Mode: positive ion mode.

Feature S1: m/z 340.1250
136.0614 46 C5H6N5+
148.0603 32
149.0638 6
190.0733 13 C10H10N2O2+•
208.0816 100 C8H10N5O2+ loss of C5H8O4
209.0853 13
250.0924 6 C10H12N5O3+ loss of C3H6O3
340.1257 4 precursor
-> C13H18N5O6+; most likely C13H17N5O6 as [M+H]+. No structure assigned. Likely class: Purine nucleosides. Confidence 0.98. Retention time: 0.8 min.
Structure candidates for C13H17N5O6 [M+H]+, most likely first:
- O=C(O)CCNc1ncnc2c1ncn2C1OC(CO)C(O)C1O (in silico): 0.20
- not listed: 0.80

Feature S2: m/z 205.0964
91.0539 7 C7H7+ loss of C4H6N2O2
115.0541 19 C9H7+ loss of C2H6N2O2
117.0578 14 C8H7N+•
118.0645 100 C8H8N+ (*c1c[nH]c2ccccc12)
119.0674 7
130.0645 21 C9H8N+ indolylmethyl (quinolinium)
132.0803 32 C9H10N+ (*Cc1c[nH]c2ccccc12)
133.0845 3
142.0639 28 C10H8N+ loss of CH5NO2
143.0722 55 C10H9N+•
144.0794 45 C10H10N+ loss of CH3NO2
145.0814 5
146.0590 92 C9H8NO+ loss of C2H5NO
147.0629 8
155.0591 3
159.0912 15 C10H11N2+ tryptophan immonium
170.0593 19 C11H8NO+ loss of H2O + NH3
188.0696 13 C11H10NO2+ loss of NH3
-> C11H12N2O2, seen as [M+H]+. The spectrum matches Tryptophan, NC(Cc1c[nH]c2ccccc12)C(=O)O (MSI level 2). (Indoles and derivatives). Retention time: 0.9 min.

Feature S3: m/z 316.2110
81.0695 6 C6H9+
84.0802 8 C5H10N+
102.0917 100 C5H12NO+
103.0924 5
115.0387 11 C5H7O3+
123.1159 35 C9H15+ loss of C7H15NO5
128.1082 12
316.2131 18 precursor
-> C16H30NO5+; most likely C16H29NO5 as [M+H]+. No structure assigned. Likely class: Fatty Acyls. Confidence 0.91. Retention time: 2.4 min.
Structure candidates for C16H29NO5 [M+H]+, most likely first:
- COC(=O)CCC(=O)OCCN1C(C)(C)CC(O)CC1(C)C: 0.11
- CC1(C)CC(OC(=O)CCCC(=O)O)CC(C)(C)N1CCO (in silico): 0.03
- COC(=O)CCC(=O)OC1CC(C)(C)N(CCO)C(C)(C)C1 (in silico): 0.03
- not listed: 0.83

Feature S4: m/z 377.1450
145.0743 1
172.0861 18 C10H10N3+
173.0895 2
190.0934 2
198.0644 5
199.0686 1
200.0801 7 C11H10N3O+ loss of C6H11NO5
216.0760 13
217.0783 2
243.0868 100 C12H11N4O2+ (*n1c2nc(=O)[nH]c(=O)c-2nc2cc(C)c(C)cc21)
244.0891 13
245.0934 1
316.1291 1 C16H18N3O4+ loss of CH3NO2
359.1349 5 C17H19N4O5+ loss of H2O
377.1447 29 precursor
-> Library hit: Riboflavin; C17H20N4O6; [M+H]+; Cc1cc2nc3c(=O)[nH]c(=O)nc-3n(CC(O)C(O)C(O)CO)c2cc1C. Class: Pteridines and derivatives. Retention time: 2.8 min.

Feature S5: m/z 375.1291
84.0809 6 C5H10N+
129.1001 14
172.0850 13
184.0867 9 C11H10N3+ loss of C6H9NO6
210.1063 5
214.0975 6 C12H12N3O+ loss of C5H7NO5
216.0766 7 C11H10N3O2+ loss of C6H9NO4
243.0868 100 C12H11N4O2+ loss of C5H8O4
244.0891 14
245.0787 6
297.0999 7
332.1245 10
357.1171 22 C17H17N4O5+ loss of H2O
375.1288 39 precursor
-> C17H19N4O6+; most likely C17H18N4O6 as [M+H]+. No structure assigned. Likely class: Pteridines and derivatives. Confidence 0.93. Retention time: 2.9 min.
Structure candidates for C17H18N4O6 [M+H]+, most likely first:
- Cc1cc2nc3c(=O)[nH]c(=O)nc-3n(CC(O)C(O)C(=O)CO)c2cc1C: 0.27
- Cc1cc2nc3c(=O)[nH]c(=O)nc-3n(CC3OC(O)C(O)C3O)c2cc1C: 0.06
- not listed: 0.67

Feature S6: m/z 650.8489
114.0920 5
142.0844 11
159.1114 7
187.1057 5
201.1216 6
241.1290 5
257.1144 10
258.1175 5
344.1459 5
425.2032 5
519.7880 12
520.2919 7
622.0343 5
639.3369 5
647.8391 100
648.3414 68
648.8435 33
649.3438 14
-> No annotation. Retention time: 3.2 min.

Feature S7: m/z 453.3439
100.1113 16 C6H14N+
139.0854 5 C7H11N2O+
182.1561 9
183.1556 5
209.1645 34 C12H21N2O+
210.1478 53 C12H20NO2+
211.1547 7 C10H19N4O+
226.1915 11
227.1785 9 C17H23+
326.2775 21 C18H36N3O2+ loss of C6H9NO2
327.2838 10
335.2430 6 C18H31N4O2+ loss of C6H14O2
336.2313 14
337.2209 4 C17H29N4O3+ loss of C7H16O
435.3331 39
436.3358 11
453.3436 100 precursor
-> The ion is C24H45N4O4+. Likely class: Lactams. Confidence 1.00. Retention time: 3.3 min.

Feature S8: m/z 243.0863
103.0545 5 C8H7+ loss of C4H4N4O2
118.0643 7 C8H8N+ loss of C4H3N3O2
130.0656 10
131.0668 2
145.0748 25 C9H9N2+ loss of C3H2N2O2
157.0630 5
170.0701 29 C10H8N3+ loss of C2H3NO2
171.0720 5
172.0865 100 C10H10N3+ loss of C2HNO2
173.0884 11
190.0974 6
198.0649 73 C11H8N3O+ loss of CH3NO
199.0686 10
199.0962 3 C11H11N4+ loss of CO2
200.0810 13 C11H10N3O+ loss of HNCO
216.0758 60 C11H10N3O2+ loss of HCN
217.0784 6
243.0878 47 precursor
-> lumichrome, C12H10N4O2, [M+H]+, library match (level 2). SMILES c12nc3cc(C)c(C)cc3nc1[nH]c(=O)[nH]c2=O. Class: Organoheterocyclic compounds / Pteridines and derivatives. Retention time: 3.5 min.

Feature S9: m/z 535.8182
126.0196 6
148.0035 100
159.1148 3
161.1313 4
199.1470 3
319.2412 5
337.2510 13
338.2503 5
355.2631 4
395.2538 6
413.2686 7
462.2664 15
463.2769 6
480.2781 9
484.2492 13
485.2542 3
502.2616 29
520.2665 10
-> No annotation. Retention time: 4.0 min.

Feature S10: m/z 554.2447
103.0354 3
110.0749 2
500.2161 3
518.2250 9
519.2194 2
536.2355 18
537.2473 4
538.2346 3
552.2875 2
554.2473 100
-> Unassigned. Retention time: 4.0 min.

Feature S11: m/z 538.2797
126.0214 3
148.0028 100
149.0039 4
149.9990 4
395.2558 8 C21H40NaO3S+ loss of C5H5NO4
413.2673 10 C21H42NaO4S+ loss of C5H3NO3
414.2639 3
484.2475 13
485.2534 3
502.2596 30
503.2666 9
504.2592 3
518.2243 3
520.2687 21 C26H43NNaO6S+ loss of H2O
521.2712 6
522.2718 3
536.2347 7
538.2792 10 precursor
-> [M+Na]+, C26H45NO7S, CC(CCC(=O)NCCS(=O)(=O)O)C1CCC2C3C(O)CC4CC(O)CCC4(C)C3CC(O)C12C, Taurocholic acid [level 2] Ambiguous: taurohyocholic acid (CC(CCC(=O)NCCS(=O)(=O)O)C1CCC2C3C(O)C(O)C4CC(O)CCC4(C)C3CCC12C) fits too. (Lipids and lipid-like molecules / Steroids and steroid derivatives). Retention time: 4.1 min.

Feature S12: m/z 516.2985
126.0214 100 C2H8NO3S+
145.1002 9 C11H13+
147.1166 14 C11H15+
159.1176 18
161.1322 17 C12H17+
173.1318 12 C13H17+
175.1105 7 C12H15O+
185.1320 8 C14H17+
199.1469 11 C15H19+
208.0627 14 C7H14NO4S+
213.1625 8 C16H21+
319.2416 18 C24H31+ loss of C2H15NO7S
337.2520 44 C24H33O+ loss of C2H13NO6S
338.2535 14
355.2631 25 C24H35O2+ loss of C2H11NO5S
462.2666 32 C26H40NO4S+ loss of 3 H2O
463.2719 12
480.2750 19 C26H42NO5S+ loss of 2 H2O
-> C26H46NO7S+; most likely C26H45NO7S as [M+H]+. No structure assigned. Likely class: Steroids and steroid derivatives. Confidence 0.98. Retention time: 4.1 min.
Structure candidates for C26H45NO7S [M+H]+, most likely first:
- taurohyocholic acid, CC(CCC(=O)NCCS(=O)(=O)O)C1CCC2C3C(O)C(O)C4CC(O)CCC4(C)C3CCC12C: 0.30
- CC(CCC(=O)NCCS(=O)(=O)O)C1CCC2C3(O)CCC4CC(O)CCC4(C)C3CC(O)C12C: 0.05
- CC(CCC(=O)NCCS(=O)(=O)O)C1CCC2C3CC(O)C4CC(O)CCC4(C)C3CC(O)C12C: 0.03
- not listed: 0.62

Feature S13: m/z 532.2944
126.0209 26 C2H8NO3S+
148.0005 8
197.1290 7
213.1604 12
224.0573 14
253.1956 13
254.1982 7
307.2419 23 C23H31+
308.2460 8
325.2520 10
335.2352 24 C24H31O+ loss of C2H15NO7S
336.2361 12
411.2469 7
460.2504 17 C26H38NO4S+ loss of H8O4
478.2623 100 C26H40NO5S+ loss of 3 H2O
479.2657 37
480.2672 8
496.2726 10 C26H42NO6S+ loss of 2 H2O
-> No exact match. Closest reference: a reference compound, CC(CCC(O)C(C)C(=O)NCCS(=O)(=O)O)C1CCC2C3C(O)CC4CC(O)CCC4(C)C3CC(O)C12C ([M+H]+ 574.3408), shifted by -42.0470 (-C3H6). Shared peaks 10, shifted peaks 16. Formula C26H45NO8S, [M+H]+. Treat the relationship as a lead only. Retention time: 4.1 min.

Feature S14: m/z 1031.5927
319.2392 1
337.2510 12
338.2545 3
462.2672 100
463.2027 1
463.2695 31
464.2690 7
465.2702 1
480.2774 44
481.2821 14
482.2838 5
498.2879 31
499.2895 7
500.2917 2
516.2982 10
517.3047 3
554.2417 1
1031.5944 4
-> The ion is C52H91N2O14S2+. Likely class: Steroids and steroid derivatives. Confidence 1.00. Retention time: 4.4 min.

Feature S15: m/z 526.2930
91.0545 9 C7H7+
107.0865 9
119.0860 7 C9H11+
131.0845 13 C10H11+
145.0996 8 C11H13+
147.1158 8 C11H15+
155.0073 8
176.9933 9 C5H6O5P+
195.0021 14
216.0629 9 C5H15NO6P+
354.2773 17 C24H36NO+ loss of C3H9O6P
361.2731 12 C23H37O3+ loss of C4H8NO4P
385.2726 67 C25H37O3+ loss of C2H8NO4P
386.2759 15
463.2218 9 C25H36O6P+ loss of C2H9NO
481.2321 100 C25H38O7P+ loss of C2H7N
482.2367 31
524.2733 16
-> LPE 22:6, C27H44NO7P, [M+H]+; lysophosphatidylethanolamine by its class-specific fragments. Retention time: 6.3 min.

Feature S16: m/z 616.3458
122.0593 11 C7H8NO+
140.0692 12 C7H10NO2+
152.0700 13 C8H10NO2+
170.0814 5 C8H12NO3+
188.0908 30 C8H14NO4+
189.0944 4
206.1005 11 C8H16NO5+
220.0345 8
294.0742 10
313.2733 100 C19H37O3+
314.2770 26
393.9717 5
514.2902 14 C26H45NO7P+ loss of CH10O5
515.2941 5
532.3024 36 C26H47NO8P+ loss of CH8O4
533.3056 10
540.0090 7
580.3216 5 C27H51NO10P+ loss of 2 H2O
-> C27H55NO12P+; most likely C27H54NO12P as [M+H]+. No structure assigned. Likely class: Glycerophospholipids. Confidence 0.92. Retention time: 6.3 min.
Structure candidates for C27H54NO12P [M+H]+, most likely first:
- CCCCCCCCCCCCCCCC(=O)OCC(O)COP(=O)(O)OCCNCC1(O)OCC(O)C(O)C1O: 0.41
- CCCCCCCCCCCCCCCC(=O)OC(CO)COP(=O)(O)OCCNCC1(O)OCC(O)C(O)C1O: 0.13
- not listed: 0.46

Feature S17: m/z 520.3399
86.0960 9 C5H12N+
104.1069 28 C5H14NO+
124.9960 6
184.0722 100 C5H15NO4P+
185.0757 7
258.1129 5
337.2785 6
481.2403 5
502.3309 7
520.3381 22 precursor
-> Level 3: LPC 18:2 | C26H50NO7P | [M+H]+. Retention time: 6.3 min.

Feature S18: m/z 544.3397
86.0972 5
88.0401 1
104.1070 18 C5H14NO+
105.1100 2
119.0849 1
125.0001 7 C2H6O4P+
129.0533 1
166.0609 1
184.0722 100 C5H15NO4P+
185.0758 8
258.1087 2
361.2776 3
526.3296 4
527.3321 2
544.3388 17 precursor
-> Level 3: LPC 20:4 | C28H50NO7P | [M+H]+. Retention time: 6.3 min.

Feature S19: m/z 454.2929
71.0876 1
81.0703 1
85.1022 2
95.0852 2
98.9845 2
109.1007 1
123.1152 1
155.0097 4
173.0212 2
198.0520 1
216.0632 1
239.2376 3
257.2440 1
282.2778 17 C18H36NO+ loss of C3H9O6P
283.2812 4
313.2734 100 C19H37O3+ loss of C2H8NO4P
314.2759 22
315.2806 3
-> Fragments are those of a lysophosphatidylethanolamine. Mass fits LPE 16:0, C21H44NO7P, as [M+H]+. Branching and the place of the chain on the backbone are not determined. Retention time: 6.5 min.

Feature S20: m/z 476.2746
120.9641 6
195.0014 11 C3H9NaO6P+
313.2729 36 C19H37O3+ loss of C2H7NNaO4P
314.2734 8
353.2679 6
415.2246 12
433.2314 100 C19H39NaO7P+ loss of C2H5N
434.2352 30
449.1962 5
476.2756 14 precursor
-> C21H44NO7P, seen as [M+Na]+: LPE 16:0. Belongs to lysophosphatidylethanolamine. Retention time: 6.5 min.

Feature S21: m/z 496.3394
86.0961 3
104.1073 16 C5H14NO+
124.9987 6 C2H6O4P+
184.0724 100 C5H15NO4P+
185.0773 4
313.2701 9
478.3251 6
496.3426 15 precursor
-> LPC 16:0, C24H50NO7P, [M+H]+; lysophosphatidylcholine by its class-specific fragments. Retention time: 6.5 min.

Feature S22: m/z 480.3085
93.0692 1
95.0865 3
97.0995 1
98.9843 3
121.1004 2
135.1158 2
142.0282 1
155.0099 4
173.0195 1
198.0528 1
216.0617 3
247.2410 2
265.2507 3
308.2944 19 C20H38NO+ loss of C3H9O6P
309.2978 5
339.2884 100 C21H39O3+ loss of C2H8NO4P
340.2916 24
341.2953 3
-> LPE 18:1, C23H46NO7P, [M+H]+; lysophosphatidylethanolamine by its class-specific fragments. Retention time: 6.6 min.

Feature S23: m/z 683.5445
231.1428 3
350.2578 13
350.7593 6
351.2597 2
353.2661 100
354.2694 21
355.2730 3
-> The ion is C38H76NaO8+. Confidence 0.99. Retention time: 8.0 min.

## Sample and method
Source: Mus musculus
MS platform: impact
Method: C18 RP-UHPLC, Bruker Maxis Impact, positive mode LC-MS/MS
Keywords: GNPS, Metabolomics, mus musculus
Accession: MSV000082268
